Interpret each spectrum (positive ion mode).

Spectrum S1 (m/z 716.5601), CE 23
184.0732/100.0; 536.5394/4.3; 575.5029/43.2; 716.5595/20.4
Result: ether phosphatidylcholine; PC O-32:2; C40H78NO7P; [M+H]+. It comes off at 438 s.
Fragment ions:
  m/z 184.0732 C5H15NO4P+
  m/z 536.5394 C35H70NO2+ (C5H9O5P lost)
  m/z 575.5029 C37H67O4+ (C3H12NO3P lost)
  m/z 716.5595 C40H79NO7P+ (precursor)

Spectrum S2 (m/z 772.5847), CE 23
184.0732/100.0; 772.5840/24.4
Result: Composition C43H83NO8P+; not identified further. Class: Glycerophospholipids. Estimated probability 0.97. It comes off at 438 s.
Fragment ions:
  m/z 184.0732 C5H15NO4P+
  m/z 772.5840 C43H83NO8P+ (precursor)

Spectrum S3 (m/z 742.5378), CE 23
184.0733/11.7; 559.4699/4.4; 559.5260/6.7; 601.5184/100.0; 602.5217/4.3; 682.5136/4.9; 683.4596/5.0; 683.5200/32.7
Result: Composition C39H78NNaO8P+; not identified further. Class: Glycerophospholipids. This ion alone may not settle the call. Estimated probability 0.92. It comes off at 437 s.
Fragment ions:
  m/z 559.4699 C34H64NaO4+ (C5H14NO4P lost)
  m/z 682.5136 C37H74NNaO6P+ (C2H4O2 lost)

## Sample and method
Source: Homo sapiens
Acquired on: Thermo Orbitrap Exploris 240
Sample: time: 24 hours post infection; strain: HFF-hTERT fibroblasts; material: cultured fibroblast cells; treatment: mock infection; chromatography: Reversed phase; Phenomenex Kinetex C18 (100 x 2.1mm,2.6um)
Dataset: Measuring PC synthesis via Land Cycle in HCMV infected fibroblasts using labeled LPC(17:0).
